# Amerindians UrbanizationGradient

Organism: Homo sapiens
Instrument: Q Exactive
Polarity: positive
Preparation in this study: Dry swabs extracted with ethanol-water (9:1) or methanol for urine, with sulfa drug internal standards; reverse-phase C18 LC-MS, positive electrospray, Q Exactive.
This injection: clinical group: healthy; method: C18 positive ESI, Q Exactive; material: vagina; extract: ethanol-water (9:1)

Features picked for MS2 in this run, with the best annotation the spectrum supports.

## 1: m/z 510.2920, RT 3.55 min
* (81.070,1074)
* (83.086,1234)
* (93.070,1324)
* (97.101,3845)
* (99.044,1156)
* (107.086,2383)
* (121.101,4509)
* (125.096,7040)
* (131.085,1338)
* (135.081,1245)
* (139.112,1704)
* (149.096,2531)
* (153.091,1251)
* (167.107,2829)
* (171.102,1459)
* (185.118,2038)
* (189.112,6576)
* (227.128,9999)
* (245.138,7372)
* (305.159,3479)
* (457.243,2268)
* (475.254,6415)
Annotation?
C23H44NO11+; most likely C23H40O11 as [M+NH4]+. No structure assigned. Confidence 1.00.
Assigned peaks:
- m/z 81.070 C6H9+
- m/z 83.086 C6H11+
- m/z 93.070 C7H9+
- m/z 97.101 C7H13+
- m/z 99.044 C5H7O2+
- m/z 107.086 C8H11+
- m/z 131.085 C10H11+
- m/z 139.112 C9H15O+
- m/z 153.091 C9H13O2+
- m/z 167.107 C10H15O2+
- m/z 171.102 C9H15O3+
- m/z 185.118 C10H17O3+
- m/z 189.112 C9H17O4+
- m/z 227.128 C12H19O4+
- m/z 245.138 C12H21O5+
- m/z 305.159 C14H25O7+
- m/z 457.243 C23H37O9+
- m/z 475.254 C23H39O10+

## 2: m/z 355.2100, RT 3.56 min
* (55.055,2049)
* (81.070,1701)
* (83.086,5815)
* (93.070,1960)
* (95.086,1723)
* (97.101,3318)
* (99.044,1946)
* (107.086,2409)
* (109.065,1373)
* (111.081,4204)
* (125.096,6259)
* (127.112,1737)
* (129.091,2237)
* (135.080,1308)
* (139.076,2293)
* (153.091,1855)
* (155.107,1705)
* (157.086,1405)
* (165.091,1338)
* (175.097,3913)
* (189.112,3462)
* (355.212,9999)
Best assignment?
Best ion formula, uncertain: C19H31O6+. Confidence 0.88.
Assigned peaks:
- m/z 55.055 C4H7+
- m/z 81.070 C6H9+
- m/z 83.086 C6H11+
- m/z 93.070 C7H9+
- m/z 95.086 C7H11+
- m/z 97.101 C7H13+
- m/z 99.044 C5H7O2+
- m/z 107.086 C8H11+
- m/z 109.065 C7H9O+
- m/z 111.081 C7H11O+
- m/z 127.112 C8H15O+
- m/z 129.091 C7H13O2+
- m/z 139.076 C8H11O2+
- m/z 153.091 C9H13O2+
- m/z 155.107 C9H15O2+
- m/z 157.086 C8H13O3+
- m/z 165.091 C10H13O2+
- m/z 175.097 C8H15O4+
- m/z 189.112 C9H17O4+
- m/z 355.212 C19H31O6+ precursor

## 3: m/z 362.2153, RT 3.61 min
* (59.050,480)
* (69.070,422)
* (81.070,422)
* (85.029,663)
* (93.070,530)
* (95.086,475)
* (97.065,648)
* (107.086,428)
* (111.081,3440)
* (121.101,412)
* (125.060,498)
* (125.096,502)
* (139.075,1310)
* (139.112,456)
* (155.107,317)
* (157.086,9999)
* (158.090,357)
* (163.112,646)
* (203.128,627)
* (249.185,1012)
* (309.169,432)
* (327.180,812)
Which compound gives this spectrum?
C17H32NO7+; most likely C17H28O7 as [M+NH4]+. No structure assigned. Confidence 0.97.
Assigned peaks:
- m/z 59.050 C3H7O+
- m/z 69.070 C5H9+
- m/z 81.070 C6H9+
- m/z 85.029 C4H5O2+
- m/z 93.070 C7H9+
- m/z 95.086 C7H11+
- m/z 97.065 C6H9O+
- m/z 107.086 C8H11+
- m/z 111.081 C7H11O+
- m/z 125.060 C7H9O2+
- m/z 139.075 C8H11O2+
- m/z 139.112 C9H15O+
- m/z 157.086 C8H13O3+
- m/z 163.112 C11H15O+
- m/z 203.128 C10H19O4+
- m/z 249.185 C16H25O2+
- m/z 309.169 C17H25O5+
- m/z 327.180 C17H27O6+
Chance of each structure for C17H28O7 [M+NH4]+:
- Monic acid A, CC(=CC(=O)O)CC1OCC(CC2OC2C(C)C(C)O)C(O)C1O: 28%
- not listed: 72%

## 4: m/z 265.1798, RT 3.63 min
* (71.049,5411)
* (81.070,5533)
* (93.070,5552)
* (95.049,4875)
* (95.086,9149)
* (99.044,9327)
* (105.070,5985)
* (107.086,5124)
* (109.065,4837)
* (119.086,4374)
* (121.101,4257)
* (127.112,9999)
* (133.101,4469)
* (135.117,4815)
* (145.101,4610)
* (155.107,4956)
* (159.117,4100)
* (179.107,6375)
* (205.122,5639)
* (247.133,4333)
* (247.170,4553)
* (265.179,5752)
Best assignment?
Composition C16H25O3+; not identified further. Confidence 0.98.
Assigned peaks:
- m/z 71.049 C4H7O+
- m/z 81.070 C6H9+
- m/z 93.070 C7H9+
- m/z 95.049 C6H7O+
- m/z 95.086 C7H11+
- m/z 99.044 C5H7O2+
- m/z 105.070 C8H9+
- m/z 107.086 C8H11+
- m/z 109.065 C7H9O+
- m/z 119.086 C9H11+
- m/z 127.112 C8H15O+
- m/z 135.117 C10H15+
- m/z 145.101 C11H13+
- m/z 155.107 C9H15O2+
- m/z 159.117 C12H15+
- m/z 179.107 C11H15O2+
- m/z 205.122 C13H17O2+
- m/z 247.170 C16H23O2+
- m/z 265.179 C16H25O3+ precursor

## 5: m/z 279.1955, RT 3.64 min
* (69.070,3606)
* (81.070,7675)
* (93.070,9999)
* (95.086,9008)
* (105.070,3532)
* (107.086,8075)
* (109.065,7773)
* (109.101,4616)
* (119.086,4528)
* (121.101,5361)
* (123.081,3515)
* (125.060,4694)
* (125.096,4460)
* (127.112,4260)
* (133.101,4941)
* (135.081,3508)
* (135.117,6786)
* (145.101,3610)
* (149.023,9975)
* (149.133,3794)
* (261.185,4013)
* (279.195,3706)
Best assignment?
C17H27O3+; most likely C17H26O3 as [M+H]+. No structure assigned. Confidence 0.86.
Assigned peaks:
- m/z 69.070 C5H9+
- m/z 81.070 C6H9+
- m/z 93.070 C7H9+
- m/z 95.086 C7H11+
- m/z 105.070 C8H9+
- m/z 107.086 C8H11+
- m/z 109.065 C7H9O+
- m/z 109.101 C8H13+
- m/z 119.086 C9H11+
- m/z 125.060 C7H9O2+
- m/z 127.112 C8H15O+
- m/z 135.117 C10H15+
- m/z 145.101 C11H13+
- m/z 149.133 C11H17+
- m/z 261.185 C17H25O2+
- m/z 279.195 C17H27O3+ precursor

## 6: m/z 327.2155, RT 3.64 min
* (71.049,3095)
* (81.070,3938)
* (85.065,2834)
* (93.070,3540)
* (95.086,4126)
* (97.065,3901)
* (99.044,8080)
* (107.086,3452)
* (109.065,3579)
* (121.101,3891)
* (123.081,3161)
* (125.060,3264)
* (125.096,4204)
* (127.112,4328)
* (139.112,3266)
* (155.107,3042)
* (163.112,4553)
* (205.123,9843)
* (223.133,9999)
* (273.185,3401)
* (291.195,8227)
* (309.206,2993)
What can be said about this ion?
Composition C18H31O5+; not identified further. Confidence 0.96.
Assigned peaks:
- m/z 71.049 C4H7O+
- m/z 81.070 C6H9+
- m/z 85.065 C5H9O+
- m/z 93.070 C7H9+
- m/z 95.086 C7H11+
- m/z 97.065 C6H9O+
- m/z 99.044 C5H7O2+
- m/z 107.086 C8H11+
- m/z 109.065 C7H9O+
- m/z 125.060 C7H9O2+
- m/z 127.112 C8H15O+
- m/z 139.112 C9H15O+
- m/z 155.107 C9H15O2+
- m/z 163.112 C11H15O+
- m/z 223.133 C13H19O3+
- m/z 273.185 C18H25O2+
- m/z 291.195 C18H27O3+
- m/z 309.206 C18H29O4+

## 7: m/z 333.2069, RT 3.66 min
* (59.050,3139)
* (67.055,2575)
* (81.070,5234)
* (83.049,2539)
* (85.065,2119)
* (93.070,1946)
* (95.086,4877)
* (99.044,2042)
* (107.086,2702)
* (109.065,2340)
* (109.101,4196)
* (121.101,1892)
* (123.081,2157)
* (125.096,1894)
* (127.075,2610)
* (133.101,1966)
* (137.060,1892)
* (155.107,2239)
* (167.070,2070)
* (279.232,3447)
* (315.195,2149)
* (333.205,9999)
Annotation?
Composition C20H29O4+; not identified further. Confidence 1.00.
Assigned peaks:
- m/z 59.050 C3H7O+
- m/z 67.055 C5H7+
- m/z 81.070 C6H9+
- m/z 83.049 C5H7O+
- m/z 85.065 C5H9O+
- m/z 93.070 C7H9+
- m/z 95.086 C7H11+
- m/z 99.044 C5H7O2+
- m/z 107.086 C8H11+
- m/z 109.065 C7H9O+
- m/z 109.101 C8H13+
- m/z 127.075 C7H11O2+
- m/z 137.060 C8H9O2+
- m/z 155.107 C9H15O2+
- m/z 167.070 C9H11O3+
- m/z 315.195 C20H27O3+
- m/z 333.205 C20H29O4+ precursor

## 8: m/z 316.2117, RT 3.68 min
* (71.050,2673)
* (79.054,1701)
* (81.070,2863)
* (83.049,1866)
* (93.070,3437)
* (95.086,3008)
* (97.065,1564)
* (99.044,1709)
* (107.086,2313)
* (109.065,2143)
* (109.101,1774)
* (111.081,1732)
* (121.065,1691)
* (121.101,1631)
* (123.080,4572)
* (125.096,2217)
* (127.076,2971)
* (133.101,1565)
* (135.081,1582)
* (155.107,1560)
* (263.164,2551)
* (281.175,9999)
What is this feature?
C16H30NO5+; most likely C16H26O5 as [M+NH4]+. No structure assigned. Confidence 0.99.
Assigned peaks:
- m/z 71.050 C4H7O+
- m/z 79.054 C6H7+
- m/z 81.070 C6H9+
- m/z 83.049 C5H7O+
- m/z 93.070 C7H9+
- m/z 95.086 C7H11+
- m/z 97.065 C6H9O+
- m/z 99.044 C5H7O2+
- m/z 107.086 C8H11+
- m/z 109.065 C7H9O+
- m/z 109.101 C8H13+
- m/z 111.081 C7H11O+
- m/z 121.065 C8H9O+
- m/z 127.076 C7H11O2+
- m/z 155.107 C9H15O2+
- m/z 263.164 C16H23O3+
- m/z 281.175 C16H25O4+

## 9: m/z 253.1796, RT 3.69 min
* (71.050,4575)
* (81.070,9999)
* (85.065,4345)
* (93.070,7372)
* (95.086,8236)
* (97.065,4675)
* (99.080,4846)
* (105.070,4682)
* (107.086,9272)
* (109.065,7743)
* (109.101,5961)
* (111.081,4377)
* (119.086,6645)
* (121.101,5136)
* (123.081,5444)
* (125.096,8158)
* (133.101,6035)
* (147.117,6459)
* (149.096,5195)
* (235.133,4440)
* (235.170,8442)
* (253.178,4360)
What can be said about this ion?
Composition C15H25O3+; not identified further. Confidence 1.00.
Assigned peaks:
- m/z 71.050 C4H7O+
- m/z 81.070 C6H9+
- m/z 85.065 C5H9O+
- m/z 93.070 C7H9+
- m/z 95.086 C7H11+
- m/z 97.065 C6H9O+
- m/z 99.080 C6H11O+
- m/z 105.070 C8H9+
- m/z 107.086 C8H11+
- m/z 109.065 C7H9O+
- m/z 109.101 C8H13+
- m/z 111.081 C7H11O+
- m/z 119.086 C9H11+
- m/z 147.117 C11H15+
- m/z 235.170 C15H23O2+
- m/z 253.178 C15H25O3+ precursor

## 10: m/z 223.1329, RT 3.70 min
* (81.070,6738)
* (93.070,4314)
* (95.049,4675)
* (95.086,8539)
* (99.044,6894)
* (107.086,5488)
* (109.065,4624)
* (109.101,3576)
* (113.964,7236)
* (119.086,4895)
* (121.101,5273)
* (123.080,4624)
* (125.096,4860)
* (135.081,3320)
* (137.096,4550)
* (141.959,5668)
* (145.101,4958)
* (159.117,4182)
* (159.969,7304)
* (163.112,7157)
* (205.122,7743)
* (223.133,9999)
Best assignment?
Composition C13H19O3+; not identified further. Confidence 0.91.
Assigned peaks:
- m/z 81.070 C6H9+
- m/z 93.070 C7H9+
- m/z 95.049 C6H7O+
- m/z 95.086 C7H11+
- m/z 99.044 C5H7O2+
- m/z 107.086 C8H11+
- m/z 109.065 C7H9O+
- m/z 109.101 C8H13+
- m/z 119.086 C9H11+
- m/z 137.096 C9H13O+
- m/z 145.101 C11H13+
- m/z 159.117 C12H15+
- m/z 163.112 C11H15O+
- m/z 205.122 C13H17O2+
- m/z 223.133 C13H19O3+ precursor

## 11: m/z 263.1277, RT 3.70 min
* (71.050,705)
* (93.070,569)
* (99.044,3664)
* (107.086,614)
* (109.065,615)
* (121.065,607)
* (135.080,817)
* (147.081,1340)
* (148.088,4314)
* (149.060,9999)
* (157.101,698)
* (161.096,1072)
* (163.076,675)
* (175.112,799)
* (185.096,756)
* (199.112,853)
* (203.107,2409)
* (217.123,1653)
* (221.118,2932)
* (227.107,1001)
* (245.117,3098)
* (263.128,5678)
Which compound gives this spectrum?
Composition C15H19O4+; not identified further. Confidence 1.00.
Assigned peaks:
- m/z 71.050 C4H7O+
- m/z 93.070 C7H9+
- m/z 99.044 C5H7O2+
- m/z 107.086 C8H11+
- m/z 109.065 C7H9O+
- m/z 121.065 C8H9O+
- m/z 147.081 C10H11O+
- m/z 148.088 C10H12O+•
- m/z 149.060 C9H9O2+
- m/z 157.101 C12H13+
- m/z 161.096 C11H13O+
- m/z 163.076 C10H11O2+
- m/z 175.112 C12H15O+
- m/z 185.096 C13H13O+
- m/z 199.112 C14H15O+
- m/z 203.107 C13H15O2+
- m/z 217.123 C14H17O2+
- m/z 221.118 C13H17O3+
- m/z 227.107 C15H15O2+
- m/z 245.117 C15H17O3+
- m/z 263.128 C15H19O4+ precursor

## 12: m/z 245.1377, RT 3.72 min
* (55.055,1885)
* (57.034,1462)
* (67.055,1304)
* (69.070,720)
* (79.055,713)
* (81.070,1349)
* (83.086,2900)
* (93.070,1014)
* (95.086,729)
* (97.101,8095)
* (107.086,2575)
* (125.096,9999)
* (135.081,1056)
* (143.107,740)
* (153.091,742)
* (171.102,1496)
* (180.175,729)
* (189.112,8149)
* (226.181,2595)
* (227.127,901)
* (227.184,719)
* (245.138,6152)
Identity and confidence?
Level 3: related to the [M+H]+ ion of Diethyl 2-methyl-3-oxosuccinate, CCOC(=O)C(=O)C(C)C(=O)OCC, with +C3H6 (+42.0470 Da). So [M+H]+ of C12H20O5. Treat the relationship as a lead only.
Assigned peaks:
- m/z 55.055 C4H7+
- m/z 57.034 C3H5O+
- m/z 67.055 C5H7+
- m/z 69.070 C5H9+
- m/z 79.055 C6H7+
- m/z 81.070 C6H9+
- m/z 83.086 C6H11+
- m/z 93.070 C7H9+
- m/z 97.101 C7H13+
- m/z 107.086 C8H11+
- m/z 153.091 C9H13O2+
- m/z 171.102 C9H15O3+
- m/z 189.112 C9H17O4+
- m/z 245.138 C12H21O5+ precursor

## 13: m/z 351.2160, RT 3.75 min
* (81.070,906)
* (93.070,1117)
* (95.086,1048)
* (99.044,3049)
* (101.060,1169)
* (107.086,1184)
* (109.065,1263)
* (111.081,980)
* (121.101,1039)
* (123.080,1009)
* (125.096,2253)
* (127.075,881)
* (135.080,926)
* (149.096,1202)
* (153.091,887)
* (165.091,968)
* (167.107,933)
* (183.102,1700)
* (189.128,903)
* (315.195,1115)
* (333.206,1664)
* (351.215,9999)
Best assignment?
Composition C20H31O5+; not identified further. Confidence 1.00.
Assigned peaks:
- m/z 81.070 C6H9+
- m/z 93.070 C7H9+
- m/z 95.086 C7H11+
- m/z 99.044 C5H7O2+
- m/z 101.060 C5H9O2+
- m/z 107.086 C8H11+
- m/z 109.065 C7H9O+
- m/z 111.081 C7H11O+
- m/z 127.075 C7H11O2+
- m/z 153.091 C9H13O2+
- m/z 165.091 C10H13O2+
- m/z 167.107 C10H15O2+
- m/z 183.102 C10H15O3+
- m/z 189.128 C13H17O+
- m/z 315.195 C20H27O3+
- m/z 333.206 C20H29O4+
- m/z 351.215 C20H31O5+ precursor

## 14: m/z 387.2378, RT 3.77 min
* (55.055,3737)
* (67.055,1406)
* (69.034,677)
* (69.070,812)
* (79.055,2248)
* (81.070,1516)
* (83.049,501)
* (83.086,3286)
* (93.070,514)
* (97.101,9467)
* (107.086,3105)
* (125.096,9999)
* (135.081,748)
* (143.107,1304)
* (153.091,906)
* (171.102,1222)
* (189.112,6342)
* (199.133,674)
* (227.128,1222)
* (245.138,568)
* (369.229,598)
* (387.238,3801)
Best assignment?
Composition C20H35O7+; not identified further. Confidence 1.00.
Assigned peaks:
- m/z 55.055 C4H7+
- m/z 67.055 C5H7+
- m/z 69.034 C4H5O+
- m/z 69.070 C5H9+
- m/z 79.055 C6H7+
- m/z 81.070 C6H9+
- m/z 83.049 C5H7O+
- m/z 83.086 C6H11+
- m/z 93.070 C7H9+
- m/z 97.101 C7H13+
- m/z 107.086 C8H11+
- m/z 143.107 C8H15O2+
- m/z 153.091 C9H13O2+
- m/z 171.102 C9H15O3+
- m/z 189.112 C9H17O4+
- m/z 199.133 C11H19O3+
- m/z 227.128 C12H19O4+
- m/z 245.138 C12H21O5+
- m/z 369.229 C20H33O6+
- m/z 387.238 C20H35O7+ precursor

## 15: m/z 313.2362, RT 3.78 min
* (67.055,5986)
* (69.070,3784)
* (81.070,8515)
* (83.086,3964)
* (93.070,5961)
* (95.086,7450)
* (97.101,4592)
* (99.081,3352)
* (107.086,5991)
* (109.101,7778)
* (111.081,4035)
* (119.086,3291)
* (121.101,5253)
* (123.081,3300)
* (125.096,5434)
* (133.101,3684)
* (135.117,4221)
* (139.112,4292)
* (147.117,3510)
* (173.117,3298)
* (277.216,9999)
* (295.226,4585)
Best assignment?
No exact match. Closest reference: FA 18:2;O ([M+H]+ 297.2424), shifted by +15.9949 (+O). Likely C18H32O4, observed as [M+H]+. Reads as an extra oxygen (hydroxylated or oxidized form). The formula is firmer than the structure.
Assigned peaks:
- m/z 67.055 C5H7+
- m/z 69.070 C5H9+
- m/z 81.070 C6H9+
- m/z 83.086 C6H11+
- m/z 93.070 C7H9+
- m/z 95.086 C7H11+
- m/z 97.101 C7H13+
- m/z 99.081 C6H11O+
- m/z 107.086 C8H11+
- m/z 109.101 C8H13+
- m/z 111.081 C7H11O+
- m/z 119.086 C9H11+
- m/z 135.117 C10H15+
- m/z 139.112 C9H15O+
- m/z 147.117 C11H15+
- m/z 277.216 C18H29O2+
- m/z 295.226 C18H31O3+

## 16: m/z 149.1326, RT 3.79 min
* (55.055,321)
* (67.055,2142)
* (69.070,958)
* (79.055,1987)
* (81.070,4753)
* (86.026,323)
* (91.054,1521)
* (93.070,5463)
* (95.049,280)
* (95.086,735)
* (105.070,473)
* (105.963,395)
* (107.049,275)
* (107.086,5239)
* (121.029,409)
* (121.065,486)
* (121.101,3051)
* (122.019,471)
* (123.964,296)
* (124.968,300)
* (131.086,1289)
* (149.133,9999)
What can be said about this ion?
Composition C11H17+; not identified further. Confidence 1.00.
Assigned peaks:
- m/z 55.055 C4H7+
- m/z 67.055 C5H7+
- m/z 69.070 C5H9+
- m/z 79.055 C6H7+
- m/z 81.070 C6H9+
- m/z 91.054 C7H7+
- m/z 93.070 C7H9+
- m/z 95.086 C7H11+
- m/z 105.070 C8H9+
- m/z 107.086 C8H11+
- m/z 149.133 C11H17+ precursor

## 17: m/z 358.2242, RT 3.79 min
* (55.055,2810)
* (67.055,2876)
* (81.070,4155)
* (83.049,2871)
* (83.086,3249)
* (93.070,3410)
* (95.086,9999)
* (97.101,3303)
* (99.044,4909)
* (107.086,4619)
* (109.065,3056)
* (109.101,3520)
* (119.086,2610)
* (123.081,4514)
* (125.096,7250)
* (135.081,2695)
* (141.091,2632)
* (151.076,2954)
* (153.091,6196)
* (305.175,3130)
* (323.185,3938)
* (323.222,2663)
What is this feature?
Composition C18H32NO6+; not identified further. Confidence 0.97.
Assigned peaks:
- m/z 55.055 C4H7+
- m/z 67.055 C5H7+
- m/z 81.070 C6H9+
- m/z 83.049 C5H7O+
- m/z 83.086 C6H11+
- m/z 93.070 C7H9+
- m/z 95.086 C7H11+
- m/z 97.101 C7H13+
- m/z 99.044 C5H7O2+
- m/z 107.086 C8H11+
- m/z 109.065 C7H9O+
- m/z 109.101 C8H13+
- m/z 119.086 C9H11+
- m/z 141.091 C8H13O2+
- m/z 151.076 C9H11O2+
- m/z 153.091 C9H13O2+
- m/z 305.175 C18H25O4+
- m/z 323.185 C18H27O5+

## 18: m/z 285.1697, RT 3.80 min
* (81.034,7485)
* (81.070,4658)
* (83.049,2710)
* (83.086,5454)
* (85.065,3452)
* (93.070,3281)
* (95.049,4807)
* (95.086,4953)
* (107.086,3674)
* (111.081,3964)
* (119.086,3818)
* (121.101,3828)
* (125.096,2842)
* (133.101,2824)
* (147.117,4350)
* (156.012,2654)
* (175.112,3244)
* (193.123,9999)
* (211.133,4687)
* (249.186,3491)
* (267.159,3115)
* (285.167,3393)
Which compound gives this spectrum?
Composition C15H25O5+; not identified further. Confidence 1.00.
Assigned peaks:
- m/z 81.034 C5H5O+
- m/z 81.070 C6H9+
- m/z 83.049 C5H7O+
- m/z 83.086 C6H11+
- m/z 85.065 C5H9O+
- m/z 93.070 C7H9+
- m/z 95.049 C6H7O+
- m/z 95.086 C7H11+
- m/z 107.086 C8H11+
- m/z 111.081 C7H11O+
- m/z 119.086 C9H11+
- m/z 147.117 C11H15+
- m/z 175.112 C12H15O+
- m/z 193.123 C12H17O2+
- m/z 211.133 C12H19O3+
- m/z 267.159 C15H23O4+
- m/z 285.167 C15H25O5+ precursor
Chance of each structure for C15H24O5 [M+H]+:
- O=C(CCCCCCCc1ccco1)OCC(O)CO (in silico): 11%
- CCC=CCC1C(=O)CCC1CC(=O)OCC(O)CO: 10%
- not listed: 79%

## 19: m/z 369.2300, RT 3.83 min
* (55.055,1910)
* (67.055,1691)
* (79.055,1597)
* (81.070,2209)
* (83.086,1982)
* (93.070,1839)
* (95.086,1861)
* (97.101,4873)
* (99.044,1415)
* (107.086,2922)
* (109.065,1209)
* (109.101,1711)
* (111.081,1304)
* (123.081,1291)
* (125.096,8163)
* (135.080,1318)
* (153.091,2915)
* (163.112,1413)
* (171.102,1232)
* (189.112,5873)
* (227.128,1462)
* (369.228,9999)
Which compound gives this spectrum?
Composition C20H33O6+; not identified further. Confidence 1.00.
Assigned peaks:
- m/z 55.055 C4H7+
- m/z 67.055 C5H7+
- m/z 79.055 C6H7+
- m/z 81.070 C6H9+
- m/z 83.086 C6H11+
- m/z 93.070 C7H9+
- m/z 95.086 C7H11+
- m/z 97.101 C7H13+
- m/z 99.044 C5H7O2+
- m/z 107.086 C8H11+
- m/z 109.065 C7H9O+
- m/z 109.101 C8H13+
- m/z 111.081 C7H11O+
- m/z 153.091 C9H13O2+
- m/z 163.112 C11H15O+
- m/z 171.102 C9H15O3+
- m/z 189.112 C9H17O4+
- m/z 227.128 C12H19O4+
- m/z 369.228 C20H33O6+ precursor

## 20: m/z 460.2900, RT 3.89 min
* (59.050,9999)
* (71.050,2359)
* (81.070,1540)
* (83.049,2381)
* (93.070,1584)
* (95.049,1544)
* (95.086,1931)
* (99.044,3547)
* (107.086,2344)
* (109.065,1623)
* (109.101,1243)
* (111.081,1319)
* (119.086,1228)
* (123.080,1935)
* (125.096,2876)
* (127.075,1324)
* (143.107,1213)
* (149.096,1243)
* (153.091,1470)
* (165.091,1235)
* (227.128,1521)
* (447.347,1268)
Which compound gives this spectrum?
C23H42NO8+; most likely C23H38O8 as [M+NH4]+. No structure assigned. Confidence 0.95.
Assigned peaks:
- m/z 59.050 C3H7O+
- m/z 71.050 C4H7O+
- m/z 81.070 C6H9+
- m/z 83.049 C5H7O+
- m/z 93.070 C7H9+
- m/z 95.049 C6H7O+
- m/z 95.086 C7H11+
- m/z 99.044 C5H7O2+
- m/z 107.086 C8H11+
- m/z 109.065 C7H9O+
- m/z 109.101 C8H13+
- m/z 111.081 C7H11O+
- m/z 119.086 C9H11+
- m/z 127.075 C7H11O2+
- m/z 143.107 C8H15O2+
- m/z 153.091 C9H13O2+
- m/z 165.091 C10H13O2+
- m/z 227.128 C12H19O4+

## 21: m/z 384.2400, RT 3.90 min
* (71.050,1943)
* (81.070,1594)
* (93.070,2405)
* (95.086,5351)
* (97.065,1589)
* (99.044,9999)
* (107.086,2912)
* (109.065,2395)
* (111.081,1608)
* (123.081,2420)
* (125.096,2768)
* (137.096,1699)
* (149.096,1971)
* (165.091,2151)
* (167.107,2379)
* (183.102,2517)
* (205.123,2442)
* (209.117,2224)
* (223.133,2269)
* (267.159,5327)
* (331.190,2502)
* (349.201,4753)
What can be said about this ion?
C20H34NO6+; most likely C20H30O6 as [M+NH4]+. No structure assigned. Confidence 0.94.
Assigned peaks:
- m/z 71.050 C4H7O+
- m/z 81.070 C6H9+
- m/z 93.070 C7H9+
- m/z 95.086 C7H11+
- m/z 97.065 C6H9O+
- m/z 99.044 C5H7O2+
- m/z 107.086 C8H11+
- m/z 109.065 C7H9O+
- m/z 111.081 C7H11O+
- m/z 137.096 C9H13O+
- m/z 165.091 C10H13O2+
- m/z 167.107 C10H15O2+
- m/z 183.102 C10H15O3+
- m/z 205.123 C13H17O2+
- m/z 209.117 C12H17O3+
- m/z 223.133 C13H19O3+
- m/z 267.159 C15H23O4+
- m/z 331.190 C20H27O4+
- m/z 349.201 C20H29O5+

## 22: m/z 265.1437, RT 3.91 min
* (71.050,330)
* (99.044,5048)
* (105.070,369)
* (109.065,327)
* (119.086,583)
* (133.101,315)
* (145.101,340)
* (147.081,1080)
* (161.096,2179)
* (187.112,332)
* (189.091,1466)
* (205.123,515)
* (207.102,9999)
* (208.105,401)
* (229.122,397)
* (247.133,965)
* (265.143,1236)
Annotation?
Composition C15H21O4+; not identified further. Confidence 1.00.
Assigned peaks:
- m/z 99.044 C5H7O2+
- m/z 119.086 C9H11+
- m/z 147.081 C10H11O+
- m/z 161.096 C11H13O+
- m/z 189.091 C12H13O2+
- m/z 205.123 C13H17O2+
- m/z 207.102 C12H15O3+
- m/z 247.133 C15H19O3+
- m/z 265.143 C15H21O4+ precursor

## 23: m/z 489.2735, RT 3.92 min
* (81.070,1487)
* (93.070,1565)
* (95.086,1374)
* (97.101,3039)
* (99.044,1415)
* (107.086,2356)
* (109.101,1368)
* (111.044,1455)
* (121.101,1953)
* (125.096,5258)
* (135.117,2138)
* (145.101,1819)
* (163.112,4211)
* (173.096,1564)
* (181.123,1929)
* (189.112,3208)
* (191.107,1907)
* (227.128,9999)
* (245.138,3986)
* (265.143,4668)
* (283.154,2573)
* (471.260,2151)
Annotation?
Composition C24H41O10+; not identified further. Confidence 0.98.
Assigned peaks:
- m/z 81.070 C6H9+
- m/z 93.070 C7H9+
- m/z 95.086 C7H11+
- m/z 97.101 C7H13+
- m/z 99.044 C5H7O2+
- m/z 107.086 C8H11+
- m/z 109.101 C8H13+
- m/z 111.044 C6H7O2+
- m/z 135.117 C10H15+
- m/z 145.101 C11H13+
- m/z 163.112 C11H15O+
- m/z 173.096 C12H13O+
- m/z 181.123 C11H17O2+
- m/z 189.112 C9H17O4+
- m/z 191.107 C12H15O2+
- m/z 227.128 C12H19O4+
- m/z 245.138 C12H21O5+
- m/z 265.143 C15H21O4+
- m/z 283.154 C15H23O5+
- m/z 471.260 C24H39O9+

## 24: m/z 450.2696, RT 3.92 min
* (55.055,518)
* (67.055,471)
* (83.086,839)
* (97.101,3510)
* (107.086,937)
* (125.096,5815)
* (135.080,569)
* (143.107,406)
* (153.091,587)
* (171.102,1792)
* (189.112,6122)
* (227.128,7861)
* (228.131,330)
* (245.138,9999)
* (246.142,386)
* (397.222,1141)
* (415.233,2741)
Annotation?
Best ion formula, uncertain: C21H40NO9+.
Assigned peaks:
- m/z 55.055 C4H7+
- m/z 67.055 C5H7+
- m/z 83.086 C6H11+
- m/z 97.101 C7H13+
- m/z 107.086 C8H11+
- m/z 143.107 C8H15O2+
- m/z 153.091 C9H13O2+
- m/z 171.102 C9H15O3+
- m/z 189.112 C9H17O4+
- m/z 227.128 C12H19O4+
- m/z 245.138 C12H21O5+
- m/z 397.222 C21H33O7+
- m/z 415.233 C21H35O8+

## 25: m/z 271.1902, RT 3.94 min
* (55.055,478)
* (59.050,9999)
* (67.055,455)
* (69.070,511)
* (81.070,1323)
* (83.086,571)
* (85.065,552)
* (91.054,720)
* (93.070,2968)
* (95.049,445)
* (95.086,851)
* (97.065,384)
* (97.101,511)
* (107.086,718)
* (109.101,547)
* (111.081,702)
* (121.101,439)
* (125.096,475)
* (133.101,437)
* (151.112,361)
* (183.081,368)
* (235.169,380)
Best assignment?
C15H27O4+; most likely C15H26O4 as [M+H]+. No structure assigned. Confidence 0.92.
Assigned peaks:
- m/z 55.055 C4H7+
- m/z 59.050 C3H7O+
- m/z 67.055 C5H7+
- m/z 69.070 C5H9+
- m/z 81.070 C6H9+
- m/z 83.086 C6H11+
- m/z 85.065 C5H9O+
- m/z 91.054 C7H7+
- m/z 93.070 C7H9+
- m/z 95.049 C6H7O+
- m/z 95.086 C7H11+
- m/z 97.101 C7H13+
- m/z 107.086 C8H11+
- m/z 109.101 C8H13+
- m/z 111.081 C7H11O+
